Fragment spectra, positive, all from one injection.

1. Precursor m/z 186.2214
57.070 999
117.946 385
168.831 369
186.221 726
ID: Ion formula C12H28N+; adduct and structure open. Elutes at 701 s. CE 35.
Fragment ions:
  57.070 = C4H9+
  186.221 = C12H28N+ (precursor)

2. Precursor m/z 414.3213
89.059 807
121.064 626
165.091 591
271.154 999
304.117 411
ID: Ion formula C23H44NO5+; adduct and structure open. Elutes at 702 s. CE 35.
Fragment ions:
  121.064 = C8H9O+
  165.091 = C10H13O2+
  271.154 = C14H23O5+

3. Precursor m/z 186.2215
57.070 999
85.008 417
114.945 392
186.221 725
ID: Ion formula C12H28N+; adduct and structure open. Elutes at 706 s. CE 35.
Fragment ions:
  57.070 = C4H9+
  186.221 = C12H28N+ (precursor)

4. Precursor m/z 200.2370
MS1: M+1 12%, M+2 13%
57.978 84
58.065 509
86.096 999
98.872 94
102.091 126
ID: Ion formula C13H30N+; adduct and structure open. Elutes at 707 s. CE 35.
Fragment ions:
  58.065 = C3H8N+
  86.096 = C5H12N+
Ranked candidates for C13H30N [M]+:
  0.12 triethyl(heptyl)azanium, CCCCCCC[N+](CC)(CC)CC
  0.09 diethyl-methyl-octylazanium, CCCCCCCC[N+](C)(CC)CC
  0.79 other

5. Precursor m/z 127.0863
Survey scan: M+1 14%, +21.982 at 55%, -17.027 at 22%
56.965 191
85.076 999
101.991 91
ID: C6H11N2O+; most likely C6H10N2O as [M+H]+. No structure assigned. Elutes at 712 s. CE 35.
Fragment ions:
  85.076 = C4H9N2+ loss of C2H2O

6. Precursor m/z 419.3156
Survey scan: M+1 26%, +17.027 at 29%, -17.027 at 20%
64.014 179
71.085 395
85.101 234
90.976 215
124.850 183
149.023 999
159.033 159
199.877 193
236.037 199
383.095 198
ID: Ion formula C26H43O4+; adduct and structure open. Class: Benzene and substituted derivatives. Elutes at 713 s. CE 35.
Fragment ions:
  71.085 = C5H11+
  85.101 = C6H13+
  149.023 = C8H5O3+
Ranked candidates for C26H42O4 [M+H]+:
  0.26 Diisononyl phthalate, CC(C)CCCCCCOC(=O)c1ccccc1C(=O)OCCCCCCC(C)C
  0.04 Octyl decyl phthalate, CCCCCCCCCCOC(=O)c1ccccc1C(=O)OCCCCCCCC
  0.03 Maxacalcitol, C=C1C(=CC=C2CCCC3(C)C2CCC3C(C)OCCC(C)(C)O)CC(O)CC1O
  0.67 other

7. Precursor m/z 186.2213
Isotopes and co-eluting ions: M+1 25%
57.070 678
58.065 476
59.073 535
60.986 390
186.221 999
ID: Ion formula C12H28N+; adduct and structure open. Elutes at 714 s. CE 35.
Fragment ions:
  57.070 = C4H9+
  58.065 = C3H8N+
  186.221 = C12H28N+ (precursor)

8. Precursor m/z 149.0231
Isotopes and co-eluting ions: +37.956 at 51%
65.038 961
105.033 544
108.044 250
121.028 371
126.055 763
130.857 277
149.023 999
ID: Ion formula C8H5O3+; adduct and structure open. Elutes at 715 s. CE 35.
Fragment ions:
  65.038 = C5H5+ loss of C3O3
  105.033 = C7H5O+ loss of CO2
  121.028 = C7H5O2+ loss of CO
  149.023 = C8H5O3+ (precursor)

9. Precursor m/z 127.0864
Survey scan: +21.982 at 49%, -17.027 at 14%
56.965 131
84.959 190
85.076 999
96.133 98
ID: Ion formula C6H11N2O+; adduct and structure open. Elutes at 722 s. CE 35.
Fragment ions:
  85.076 = C4H9N2+ loss of C2H2O

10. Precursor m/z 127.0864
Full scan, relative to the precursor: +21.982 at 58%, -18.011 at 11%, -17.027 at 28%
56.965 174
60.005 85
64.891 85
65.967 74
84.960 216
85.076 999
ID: Ion formula C6H11N2O+; adduct and structure open. Elutes at 725 s. CE 35.
Fragment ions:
  85.076 = C4H9N2+ loss of C2H2O

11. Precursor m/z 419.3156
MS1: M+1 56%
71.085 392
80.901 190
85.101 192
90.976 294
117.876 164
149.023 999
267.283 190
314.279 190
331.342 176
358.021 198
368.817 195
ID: Ion formula C26H43O4+; adduct and structure open. Class: Benzene and substituted derivatives. Elutes at 727 s. CE 35.
Fragment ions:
  71.085 = C5H11+
  85.101 = C6H13+
  149.023 = C8H5O3+
Ranked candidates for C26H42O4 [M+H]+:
  0.26 Diisononyl phthalate, CC(C)CCCCCCOC(=O)c1ccccc1C(=O)OCCCCCCC(C)C
  0.05 Octyl decyl phthalate, CCCCCCCCCCOC(=O)c1ccccc1C(=O)OCCCCCCCC
  0.03 CC(C)CCCCCCCCCCCOC(=O)c1ccccc1C(=O)OCC(C)C
  0.03 bis(2-ethylheptyl) benzene-1,2-dicarboxylate, CCCCCC(CC)COC(=O)c1ccccc1C(=O)OCC(CC)CCCCC
  0.63 other

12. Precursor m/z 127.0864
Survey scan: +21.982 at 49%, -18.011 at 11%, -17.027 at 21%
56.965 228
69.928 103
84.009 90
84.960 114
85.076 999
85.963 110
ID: Ion formula C6H11N2O+; adduct and structure open. Elutes at 730 s. CE 35.
Fragment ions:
  85.076 = C4H9N2+ loss of C2H2O

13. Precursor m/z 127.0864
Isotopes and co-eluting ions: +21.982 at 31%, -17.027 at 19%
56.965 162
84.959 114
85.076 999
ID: Ion formula C6H11N2O+; adduct and structure open. Elutes at 734 s. CE 35.
Fragment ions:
  85.076 = C4H9N2+ loss of C2H2O

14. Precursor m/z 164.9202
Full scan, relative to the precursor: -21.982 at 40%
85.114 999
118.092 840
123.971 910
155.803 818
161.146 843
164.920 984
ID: Unknown. Elutes at 736 s. CE 35.

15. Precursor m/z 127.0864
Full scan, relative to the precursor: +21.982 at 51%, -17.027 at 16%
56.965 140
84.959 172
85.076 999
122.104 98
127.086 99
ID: Ion formula C6H11N2O+; adduct and structure open. Elutes at 737 s. CE 35.
Fragment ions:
  85.076 = C4H9N2+ loss of C2H2O
  127.086 = C6H11N2O+ (precursor)

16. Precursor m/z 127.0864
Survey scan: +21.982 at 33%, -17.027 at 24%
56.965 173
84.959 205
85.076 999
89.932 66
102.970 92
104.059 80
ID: Ion formula C6H11N2O+; adduct and structure open. Elutes at 741 s. CE 35.
Fragment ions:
  85.076 = C4H9N2+ loss of C2H2O

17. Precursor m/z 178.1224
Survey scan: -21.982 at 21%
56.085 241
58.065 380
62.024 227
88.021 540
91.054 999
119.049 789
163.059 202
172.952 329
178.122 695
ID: Ion formula C11H16NO+; adduct and structure open. Elutes at 744 s. CE 35.
Fragment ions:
  58.065 = C3H8N+
  91.054 = C7H7+ loss of C4H9NO
  119.049 = C8H7O+ loss of C3H9N
  178.122 = C11H16NO+ (precursor)
Ranked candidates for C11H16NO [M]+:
  0.31 trimethyl(phenacyl)azanium, C[N+](C)(C)CC(=O)c1ccccc1
  0.69 other

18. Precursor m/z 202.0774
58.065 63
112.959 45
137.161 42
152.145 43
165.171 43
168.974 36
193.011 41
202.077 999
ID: Unassigned. Elutes at 744 s. CE 35.

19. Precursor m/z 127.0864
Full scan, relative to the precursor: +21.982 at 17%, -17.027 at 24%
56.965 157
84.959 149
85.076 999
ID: Ion formula C6H11N2O+; adduct and structure open. Elutes at 747 s. CE 35.
Fragment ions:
  85.076 = C4H9N2+ loss of C2H2O

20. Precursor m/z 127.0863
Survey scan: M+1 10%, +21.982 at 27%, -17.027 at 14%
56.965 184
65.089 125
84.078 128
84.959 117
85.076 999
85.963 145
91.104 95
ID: Ion formula C6H11N2O+; adduct and structure open. Elutes at 754 s. CE 35.
Fragment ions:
  85.076 = C4H9N2+ loss of C2H2O

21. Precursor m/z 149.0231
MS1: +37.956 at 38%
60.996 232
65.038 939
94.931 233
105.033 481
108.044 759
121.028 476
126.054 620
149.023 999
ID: Ion formula C8H5O3+; adduct and structure open. Elutes at 761 s. CE 35.
Fragment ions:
  65.038 = C5H5+ loss of C3O3
  105.033 = C7H5O+ loss of CO2
  121.028 = C7H5O2+ loss of CO
  149.023 = C8H5O3+ (precursor)

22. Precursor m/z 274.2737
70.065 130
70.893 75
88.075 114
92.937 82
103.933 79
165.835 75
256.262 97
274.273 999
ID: Ion formula C16H36NO2+; adduct and structure open. Elutes at 764 s. CE 35.
Fragment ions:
  70.065 = C4H8N+
  88.075 = C4H10NO+
  256.262 = C16H34NO+ loss of H2O
  274.273 = C16H36NO2+ (precursor)
Ranked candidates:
  0.47 Lauryldiethanolamine, CCCCCCCCCCCCN(CCO)CCO as [M+H]+
  0.10 Palmitic acid, CCCCCCCCCCCCCCCC(=O)O as [M+NH4]+
  0.43 other

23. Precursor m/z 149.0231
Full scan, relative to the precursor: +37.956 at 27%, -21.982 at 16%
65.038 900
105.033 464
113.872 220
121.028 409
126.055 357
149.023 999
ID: Ion formula C8H5O3+; adduct and structure open. Elutes at 765 s. CE 35.
Fragment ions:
  65.038 = C5H5+ loss of C3O3
  105.033 = C7H5O+ loss of CO2
  121.028 = C7H5O2+ loss of CO
  149.023 = C8H5O3+ (precursor)

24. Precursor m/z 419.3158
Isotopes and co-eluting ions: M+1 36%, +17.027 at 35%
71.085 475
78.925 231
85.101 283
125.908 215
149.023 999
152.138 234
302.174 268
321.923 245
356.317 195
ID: Ion formula C26H43O4+; adduct and structure open. Elutes at 770 s. CE 35.
Fragment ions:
  71.085 = C5H11+
  85.101 = C6H13+
  149.023 = C8H5O3+
Ranked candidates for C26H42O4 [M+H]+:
  0.26 Diisononyl phthalate, CC(C)CCCCCCOC(=O)c1ccccc1C(=O)OCCCCCCC(C)C
  0.06 Octyl decyl phthalate, CCCCCCCCCCOC(=O)c1ccccc1C(=O)OCCCCCCCC
  0.05 Maxacalcitol, C=C1C(=CC=C2CCCC3(C)C2CCC3C(C)OCCC(C)(C)O)CC(O)CC1O
  0.03 Dinonyl phthalate, CCCCCCCCCOC(=O)c1ccccc1C(=O)OCCCCCCCCC
  0.60 other

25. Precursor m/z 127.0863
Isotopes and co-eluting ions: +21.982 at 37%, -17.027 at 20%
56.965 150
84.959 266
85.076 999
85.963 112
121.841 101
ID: Ion formula C6H11N2O+; adduct and structure open. Elutes at 779 s. CE 35.
Fragment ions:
  85.076 = C4H9N2+ loss of C2H2O

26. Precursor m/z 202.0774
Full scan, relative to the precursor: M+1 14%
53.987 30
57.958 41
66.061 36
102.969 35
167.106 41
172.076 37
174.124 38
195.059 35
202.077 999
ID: No annotation. Elutes at 780 s. CE 35.

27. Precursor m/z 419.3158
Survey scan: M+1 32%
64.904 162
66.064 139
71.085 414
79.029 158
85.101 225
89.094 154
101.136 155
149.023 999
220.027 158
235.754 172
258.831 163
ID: Ion formula C26H43O4+; adduct and structure open. Elutes at 782 s. CE 35.
Fragment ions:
  71.085 = C5H11+
  85.101 = C6H13+
  149.023 = C8H5O3+
Ranked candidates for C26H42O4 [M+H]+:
  0.26 Diisononyl phthalate, CC(C)CCCCCCOC(=O)c1ccccc1C(=O)OCCCCCCC(C)C
  0.05 Octyl decyl phthalate, CCCCCCCCCCOC(=O)c1ccccc1C(=O)OCCCCCCCC
  0.03 Maxacalcitol, C=C1C(=CC=C2CCCC3(C)C2CCC3C(C)OCCC(C)(C)O)CC(O)CC1O
  0.66 other

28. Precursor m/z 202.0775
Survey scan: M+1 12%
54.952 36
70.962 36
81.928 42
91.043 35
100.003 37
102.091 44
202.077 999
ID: No confident match or formula. Elutes at 790 s. CE 35.

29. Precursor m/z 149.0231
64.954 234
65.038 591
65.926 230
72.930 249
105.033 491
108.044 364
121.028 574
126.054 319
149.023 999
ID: Ion formula C8H5O3+; adduct and structure open. Elutes at 791 s. CE 35.
Fragment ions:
  65.038 = C5H5+ loss of C3O3
  105.033 = C7H5O+ loss of CO2
  121.028 = C7H5O2+ loss of CO
  149.023 = C8H5O3+ (precursor)

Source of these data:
Instrument: Obitrap ID-X Tribrid
Method: HILIC, positive ESI, metabolomics
Run type: blank
Dataset: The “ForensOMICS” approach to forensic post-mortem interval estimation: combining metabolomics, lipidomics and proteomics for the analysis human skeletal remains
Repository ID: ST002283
